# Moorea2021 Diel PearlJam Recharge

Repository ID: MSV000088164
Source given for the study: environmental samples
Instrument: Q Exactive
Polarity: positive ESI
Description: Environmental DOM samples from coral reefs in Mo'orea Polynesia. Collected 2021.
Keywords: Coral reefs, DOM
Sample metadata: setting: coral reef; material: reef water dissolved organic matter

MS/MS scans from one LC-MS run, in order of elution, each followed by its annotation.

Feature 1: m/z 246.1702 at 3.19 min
100.0758 [36]; 125.0598 [28] C7H9O2+; 128.0706 [37]; 141.0549 [41]; 156.0654 [27]; 165.0911 [42] C10H13O2+ loss of C2H11NO2; 183.1021 [100] C10H15O3+ loss of C2H9NO; 186.0766 [40]; 193.0862 [29]; 211.0968 [60]
Assignment: The ion is C12H24NO4+. (p = 0.91)

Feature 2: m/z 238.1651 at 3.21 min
87.0443 [2]; 89.0599 [75] C4H9O2+; 103.0393 [3]; 133.0861 [100] C6H13O3+; 192.1017 [4]; 220.0611 [5]; 220.0965 [5]; 220.1341 [3]; 221.1387 [51] C10H21O5+ loss of NH3; 238.1628 [6] precursor
Assignment: The ion is C10H24NO5+. Likely class: Organooxygen compounds. (p = 1.00)

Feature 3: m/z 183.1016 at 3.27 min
93.0700 [28] C7H9+ loss of C3H6O3; 97.0649 [31] C6H9O+ loss of C4H6O2; 99.0441 [100] C5H7O2+ loss of C5H8O; 113.9637 [34]; 123.0805 [45] C8H11O+ loss of C2H4O2; 125.0598 [65] C7H9O2+ loss of C3H6O; 137.0962 [48] C9H13O+ loss of CH2O2; 155.1068 [29] C9H15O2+ loss of CO; 165.0912 [68] C10H13O2+ loss of H2O; 183.1016 [64] precursor
Assignment: The ion is C10H15O3+. (p = 1.00)

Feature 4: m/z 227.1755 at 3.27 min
83.0857 [4] C6H11+; 100.1121 [100] C6H14N+; 117.1387 [2]; 209.1651 [33] C12H21N2O+ loss of H2O; 227.1756 [51] precursor
Assignment: The ion is C12H23N2O2+. (p = 1.00)

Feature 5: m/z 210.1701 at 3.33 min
87.0441 [2]; 99.0807 [4]; 103.0755 [3]; 117.0911 [100] C6H13O2+ loss of C3H11NO2; 135.1017 [13] C6H15O3+ loss of C3H9NO; 152.0706 [2]; 164.1075 [4]; 168.1021 [2]; 192.1018 [6]; 193.1437 [46] C9H21O4+ loss of NH3
Assignment: C9H24NO4+; most likely C9H20O4 as [M+NH4]+. No structure assigned. Likely class: Organooxygen compounds. (p = 0.98).
Chance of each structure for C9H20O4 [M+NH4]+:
  1-[2-(2-hydroxypropoxy)propoxy]propan-2-ol, CC(O)COCC(C)OCC(C)O: 0.12
  3-[3-(3-hydroxypropoxy)propoxy]propan-1-ol, OCCCOCCCOCCCO: 0.08
  other: 0.80

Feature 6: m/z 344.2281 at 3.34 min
87.0442 [3]; 89.0598 [100] C4H9O2+ (piece *CCOCCO); 133.0859 [74] C6H13O3+ (piece *CCOCCOCCO); 177.1122 [16] C8H17O4+ (piece *CCOCCOCCOCCO); 221.1384 [3]; 239.1490 [4]; 283.1752 [4]; 327.2014 [36] C14H31O8+ loss of NH3
Assignment: C14H30O8, seen as [M+NH4]+; assigned to heptaethylene glycol, OCCOCCOCCOCCOCCOCCOCCO. Likely class: Organooxygen compounds. (p = 0.96).
Chance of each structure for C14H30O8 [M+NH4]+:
  heptaethylene glycol, OCCOCCOCCOCCOCCOCCOCCO: 0.96
  other: 0.04

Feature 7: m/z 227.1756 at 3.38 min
83.0858 [4]; 100.1122 [100] C6H14N+; 123.0805 [2]; 163.0757 [4]; 175.0753 [4]; 179.0523 [2]; 209.0632 [4]; 209.1651 [35] C12H21N2O+ loss of H2O; 227.1756 [51] precursor
Assignment: The ion is C12H23N2O2+. (p = 1.00)

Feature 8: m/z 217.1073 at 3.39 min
83.0494 [16] C5H7O+; 101.0599 [6] C5H9O2+; 111.0442 [28] C6H7O2+; 127.0757 [7] C7H11O2+ loss of C3H6O3; 129.0548 [10] C6H9O3+ loss of C4H8O2; 144.0812 [7]; 155.0705 [100] C8H11O3+ loss of C2H6O2; 173.0811 [29] C8H13O4+ loss of C2H4O; 199.0968 [6] C10H15O4+ loss of H2O; 217.1080 [60] precursor
Assignment: The ion is C10H17O5+. (p = 0.99)

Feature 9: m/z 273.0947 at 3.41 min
107.0856 [2] C8H11+; 163.0752 [2]; 181.0860 [1]; 191.0707 [1]; 209.0815 [1]; 215.0903 [1]; 255.0844 [37] C10H16NaO6+ loss of H2O; 255.1055 [1]; 256.1210 [2]; 273.0952 [100] precursor
Assignment: C10H18NaO7+; most likely C10H18O7 as [M+Na]+. No structure assigned. (p = 0.95)

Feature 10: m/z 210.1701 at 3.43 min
87.0444 [4]; 99.0806 [5] C6H11O+; 117.0548 [4]; 117.0912 [100] C6H13O2+ loss of C3H11NO2; 135.1017 [3]; 164.1069 [5]; 175.1332 [9] C9H19O3+ loss of H2O + NH3; 192.0654 [3]; 192.1022 [6]; 193.1437 [38] C9H21O4+ loss of NH3
Assignment: C9H24NO4+; most likely C9H20O4 as [M+NH4]+. No structure assigned. Likely class: Organooxygen compounds. (p = 0.97).
Chance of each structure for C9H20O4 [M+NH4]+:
  1-[2-(2-hydroxypropoxy)propoxy]propan-2-ol, CC(O)COCC(C)OCC(C)O: 0.12
  3-[3-(3-hydroxypropoxy)propoxy]propan-1-ol, OCCCOCCCOCCCO: 0.08
  other: 0.80

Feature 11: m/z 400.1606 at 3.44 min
273.1126 [33] C16H17O4+; 301.1071 [40] C17H17O5+ loss of CH9NO4; 319.1181 [64] C17H19O6+ loss of CH7NO3; 329.1016 [29] C18H17O6+ loss of H9NO3; 337.1295 [31] C17H21O7+ loss of CH5NO2; 347.1132 [75] C18H19O7+ loss of 2 H2O + NH3; 347.1494 [23]; 365.0854 [31]; 365.1240 [100] C18H21O8+ loss of H2O + NH3; 383.1357 [45] C18H23O9+ loss of NH3
Assignment: C18H26NO9+; most likely C18H22O9 as [M+NH4]+. No structure assigned. (p = 0.97)

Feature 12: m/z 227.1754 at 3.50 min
83.0857 [3]; 100.1121 [100] C6H14N+; 139.0868 [2]; 181.0857 [3]; 209.1650 [33] C12H21N2O+ loss of H2O; 227.1756 [52] precursor
Assignment: The ion is C12H23N2O2+. (p = 1.00)

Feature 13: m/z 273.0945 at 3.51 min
119.0860 [4] C9H11+; 139.0754 [4] C8H11O2+; 163.0757 [4]; 165.0905 [4]; 167.0704 [5] C9H11O3+; 191.0704 [4]; 209.0814 [4]; 255.0841 [78] C10H16NaO6+ loss of H2O; 255.1096 [4]; 273.0944 [100] precursor
Assignment: C10H18NaO7+; most likely C10H18O7 as [M+Na]+. No structure assigned. (p = 0.94)

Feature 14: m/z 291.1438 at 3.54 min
83.0494 [31] C5H7O+; 101.0598 [27] C5H9O2+; 111.0441 [100] C6H7O2+; 123.0805 [16] C8H11O+; 129.0547 [60] C6H9O3+; 147.0653 [16] C6H11O4+; 155.0704 [37] C8H11O3+; 173.0810 [50] C8H13O4+; 217.1073 [22] C10H17O5+ loss of C3H6O2; 291.1441 [37] precursor
Assignment: The ion is C13H23O7+. (p = 1.00)

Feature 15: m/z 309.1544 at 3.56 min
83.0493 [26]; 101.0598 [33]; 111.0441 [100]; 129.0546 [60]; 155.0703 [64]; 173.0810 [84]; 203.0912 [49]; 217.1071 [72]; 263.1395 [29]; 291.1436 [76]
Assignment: Not annotated.

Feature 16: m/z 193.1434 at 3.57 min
81.0701 [3]; 99.0805 [9] C6H11O+ loss of C3H10O3; 115.0753 [2]; 117.0911 [100] C6H13O2+ loss of C3H8O2; 119.0493 [6]; 120.0526 [11]; 135.1016 [3]; 175.1329 [2]; 193.1425 [19] precursor
Assignment: The ion is C9H21O4+. Likely class: Organooxygen compounds. (p = 0.99)

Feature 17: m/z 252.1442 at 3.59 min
83.0492 [6] C5H7O+; 89.0597 [5] C4H9O2+; 101.0597 [17] C5H9O2+; 107.0702 [5] C4H11O3+; 111.0440 [40] C6H7O2+; 129.0545 [13] C6H9O3+; 155.0703 [34] C8H11O3+ loss of C2H11NO3; 173.0808 [81] C8H13O4+ loss of C2H9NO2; 199.0964 [7] C10H15O4+ loss of 2 H2O + NH3; 217.1071 [100] C10H17O5+ loss of H2O + NH3
Assignment: The ion is C10H22NO6+. (p = 1.00)

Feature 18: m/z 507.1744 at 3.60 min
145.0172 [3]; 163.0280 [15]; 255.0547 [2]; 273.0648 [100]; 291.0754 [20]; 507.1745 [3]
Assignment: Unknown.

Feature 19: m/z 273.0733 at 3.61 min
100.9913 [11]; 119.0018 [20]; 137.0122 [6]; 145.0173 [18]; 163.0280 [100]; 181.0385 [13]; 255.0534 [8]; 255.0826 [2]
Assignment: No confident match or formula.

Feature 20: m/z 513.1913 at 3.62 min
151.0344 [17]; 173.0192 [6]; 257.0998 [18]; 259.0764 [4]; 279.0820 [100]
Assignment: Unassigned.

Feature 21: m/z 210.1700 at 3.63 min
99.0808 [3]; 117.0912 [100] C6H13O2+ loss of C3H11NO2; 135.1016 [10] C6H15O3+ loss of C3H9NO; 150.0911 [3]; 168.1024 [3]; 175.1334 [4] C9H19O3+ loss of H2O + NH3; 192.1020 [6]; 192.1379 [4]; 193.1437 [44] C9H21O4+ loss of NH3
Assignment: C9H24NO4+; most likely C9H20O4 as [M+NH4]+. No structure assigned. Likely class: Organooxygen compounds. (p = 0.99).
Chance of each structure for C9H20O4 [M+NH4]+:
  1-[2-(2-hydroxypropoxy)propoxy]propan-2-ol, CC(O)COCC(C)OCC(C)O: 0.12
  3-[3-(3-hydroxypropoxy)propoxy]propan-1-ol, OCCCOCCCOCCCO: 0.08
  other: 0.80

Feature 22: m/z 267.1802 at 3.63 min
81.0702 [10] C6H9+; 87.0442 [8] C4H7O2+; 89.0599 [100] C4H9O2+; 99.0805 [42] C6H11O+; 133.0861 [79] C6H13O3+; 151.0966 [24] C6H15O4+; 249.1284 [10]; 249.1708 [11] C12H25O5+ loss of H2O; 250.1076 [7]; 267.1805 [38] precursor
Assignment: C12H27O6+; most likely C12H26O6 as [M+H]+. No structure assigned. (p = 0.99)

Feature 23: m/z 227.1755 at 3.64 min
83.0857 [3]; 100.1122 [100] C6H14N+; 209.1651 [36] C12H21N2O+ loss of H2O; 227.1758 [51] precursor
Assignment: The ion is C12H23N2O2+. (p = 1.00)

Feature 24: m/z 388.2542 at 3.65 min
87.0442 [4] C4H7O2+; 89.0598 [100] C4H9O2+ (piece *CCOCCO); 133.0860 [72] C6H13O3+ (piece *CCOCCOCCO); 177.1123 [20] C8H17O4+ (piece *CCOCCOCCOCCO); 221.1385 [3]; 283.1754 [4]; 327.2016 [3]; 371.2280 [30] C16H35O9+ loss of NH3
Assignment: C16H34O9, seen as [M+NH4]+; assigned to Octaethylene glycol, OCCOCCOCCOCCOCCOCCOCCOCCO. Likely class: Organooxygen compounds. (p = 0.92).
Chance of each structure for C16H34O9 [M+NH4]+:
  Octaethylene glycol, OCCOCCOCCOCCOCCOCCOCCOCCO: 0.92
  other: 0.08

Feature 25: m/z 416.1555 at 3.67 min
89.0601 [33] C4H9O2+; 289.1078 [37] C16H17O5+; 317.1026 [49] C17H17O6+ loss of CH9NO4; 335.1130 [71] C17H19O7+ loss of CH7NO3; 345.0988 [32]; 353.1238 [40] C17H21O8+ loss of CH5NO2; 363.1076 [71] C18H19O8+ loss of 2 H2O + NH3; 363.1455 [33]; 381.1187 [100] C18H21O9+ loss of H2O + NH3; 399.1280 [40] C18H23O10+ loss of NH3
Assignment: C18H26NO10+; most likely C18H22O10 as [M+NH4]+. No structure assigned. (p = 0.97)

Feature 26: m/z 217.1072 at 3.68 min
83.0493 [16] C5H7O+; 89.0598 [8] C4H9O2+; 101.0598 [13] C5H9O2+; 111.0441 [62] C6H7O2+; 127.0754 [5] C7H11O2+ loss of C3H6O3; 129.0546 [15] C6H9O3+ loss of C4H8O2; 155.0703 [100] C8H11O3+ loss of C2H6O2; 173.0809 [87] C8H13O4+ loss of C2H4O; 199.0965 [10] C10H15O4+ loss of H2O; 217.1072 [73] precursor
Assignment: The ion is C10H17O5+. (p = 0.99)

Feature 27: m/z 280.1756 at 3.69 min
101.0598 [5] C5H9O2+; 111.0443 [10] C6H7O2+; 129.0543 [7] C6H9O3+; 145.0494 [6] C6H9O4+; 155.0702 [17]; 173.0811 [42]; 217.1073 [100] C10H17O5+ loss of C2H9NO; 235.1167 [8]; 262.1066 [6]; 262.1441 [9]
Assignment: C12H26NO6+; most likely C12H22O6 as [M+NH4]+. No structure assigned. Likely class: Fatty Acyls. (p = 0.98)

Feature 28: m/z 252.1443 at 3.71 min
83.0493 [5] C5H7O+; 89.0598 [5] C4H9O2+; 101.0598 [14] C5H9O2+; 111.0441 [29] C6H7O2+; 129.0546 [14] C6H9O3+; 147.0652 [6] C6H11O4+; 155.0703 [31] C8H11O3+ loss of C2H11NO3; 173.0809 [76] C8H13O4+ loss of C2H9NO2; 199.0965 [7] C10H15O4+ loss of 2 H2O + NH3; 217.1072 [100] C10H17O5+ loss of H2O + NH3
Assignment: The ion is C10H22NO6+. (p = 1.00)

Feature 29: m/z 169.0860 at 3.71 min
81.0701 [11] C6H9+ loss of C3H4O3; 95.0856 [15] C7H11+ loss of C2H2O3; 99.0805 [16] C6H11O+ loss of C3H2O2; 109.0649 [50] C7H9O+ loss of C2H4O2; 111.0441 [100] C6H7O2+ loss of C3H6O; 123.0805 [61] C8H11O+ loss of CH2O2; 127.0754 [61] C7H11O2+ loss of C2H2O; 141.0911 [15] C8H13O2+ loss of CO; 151.0755 [31] C9H11O2+ loss of H2O; 169.0861 [96] precursor
Assignment: The ion is C9H13O3+. (p = 1.00).
Chance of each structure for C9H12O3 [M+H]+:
  3-methyl-2-(3-oxobutyl)-2H-furan-5-one, CC(=O)CCC1OC(=O)C=C1C: 0.18
  Epoxyoxophorone, CC1(C)CC(=O)C2OC2(C)C1=O: 0.04
  2-(3-oxobutyl)cyclopentane-1,3-dione, CC(=O)CCC1C(=O)CCC1=O: 0.03
  CC(=O)CCC1=C(C)COC1=O (in silico): 0.03
  other: 0.72

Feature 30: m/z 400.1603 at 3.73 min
273.1122 [27] C16H17O4+; 301.1072 [43] C17H17O5+ loss of CH9NO4; 319.1180 [69] C17H19O6+ loss of CH7NO3; 329.1345 [25]; 337.1287 [36] C17H21O7+ loss of CH5NO2; 347.1129 [61] C18H19O7+ loss of 2 H2O + NH3; 347.1501 [24]; 365.1236 [100] C18H21O8+ loss of H2O + NH3; 365.1618 [24]; 383.1331 [54] C18H23O9+ loss of NH3
Assignment: C18H26NO9+; most likely C18H22O9 as [M+NH4]+. No structure assigned. (p = 0.96)

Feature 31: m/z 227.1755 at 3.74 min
83.0858 [3]; 100.1122 [100] C6H14N+; 117.1384 [2]; 181.0859 [2]; 209.1650 [36] C12H21N2O+ loss of H2O; 227.1756 [53] precursor
Assignment: The ion is C12H23N2O2+. (p = 1.00)

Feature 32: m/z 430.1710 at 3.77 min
103.0392 [32] C4H7O3+; 303.1229 [36] C17H19O5+; 313.1074 [33] C18H17O5+; 331.1179 [64] C18H19O6+ loss of CH9NO4; 349.1284 [75] C18H21O7+ loss of CH7NO3; 359.1122 [40] C19H19O7+ loss of H9NO3; 367.1424 [32]; 377.1231 [93] C19H21O8+ loss of 2 H2O + NH3; 395.1357 [100] C19H23O9+ loss of H2O + NH3; 413.1493 [41]
Assignment: C19H28NO10+; most likely C19H24O10 as [M+NH4]+. No structure assigned. (p = 0.95)

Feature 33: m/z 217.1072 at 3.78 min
83.0494 [15] C5H7O+; 89.0598 [9] C4H9O2+; 101.0599 [14] C5H9O2+; 111.0442 [55] C6H7O2+; 127.0755 [4] C7H11O2+ loss of C3H6O3; 129.0547 [20] C6H9O3+ loss of C4H8O2; 155.0704 [100] C8H11O3+ loss of C2H6O2; 173.0811 [86] C8H13O4+ loss of C2H4O; 199.0966 [11] C10H15O4+ loss of H2O; 217.1074 [77] precursor
Assignment: The ion is C10H17O5+. (p = 0.99)

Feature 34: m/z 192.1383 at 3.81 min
91.0543 [2]; 100.0758 [6] C5H10NO+ loss of C7H8; 109.0649 [3]; 119.0492 [100] C8H7O+ loss of C4H11N; 192.1384 [90] precursor
Assignment: The ion is C12H18NO+. Likely class: Benzene and substituted derivatives. (p = 1.00)

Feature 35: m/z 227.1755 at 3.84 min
83.0858 [3]; 100.1122 [100] C6H14N+; 135.0808 [2]; 140.0708 [5] C7H10NO2+ loss of C5H13N; 209.1652 [31] C12H21N2O+ loss of H2O; 227.1757 [51] precursor
Assignment: The ion is C12H23N2O2+. (p = 1.00)

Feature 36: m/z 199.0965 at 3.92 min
93.0700 [13]; 95.0493 [64] C6H7O+; 97.0649 [14]; 99.0442 [25]; 111.0806 [13]; 135.0806 [38] C9H11O+ loss of CH2O2 + H2O; 139.0755 [17] C8H11O2+ loss of C2H4O2; 153.0912 [19] C9H13O2+ loss of CH2O2; 163.0756 [43] C10H11O2+ loss of 2 H2O; 181.0861 [100] C10H13O3+ loss of H2O
Assignment: Level 3: related to the [M+H-2H2O]+ ion of Quinic acid, O=C(O)C1(O)CC(O)C(O)C(O)C1, with +C3H6 (+42.0470 Da). Ion formula C10H15O4+. Treat the relationship as a lead only.

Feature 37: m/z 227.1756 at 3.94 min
83.0858 [4]; 95.0494 [2]; 99.0442 [2]; 100.1122 [100] C6H14N+; 149.0596 [2]; 181.0863 [3]; 191.1075 [2]; 209.1653 [33] C12H21N2O+ loss of H2O; 227.1758 [50] precursor
Assignment: The ion is C12H23N2O2+. (p = 1.00)

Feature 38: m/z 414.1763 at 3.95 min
269.1180 [36] C17H17O3+; 315.1229 [61] C18H19O5+ loss of CH9NO4; 333.0973 [44] C17H17O7+ loss of C2H11NO2; 333.1341 [70] C18H21O6+ loss of CH7NO3; 343.1176 [39] C19H19O6+ loss of H9NO3; 351.1441 [44] C18H23O7+ loss of CH5NO2; 361.1288 [82] C19H21O7+ loss of 2 H2O + NH3; 379.1017 [65]; 379.1400 [100] C19H23O8+ loss of H2O + NH3; 397.1551 [52]
Assignment: C19H28NO9+; most likely C19H24O9 as [M+NH4]+. No structure assigned. (p = 0.97)
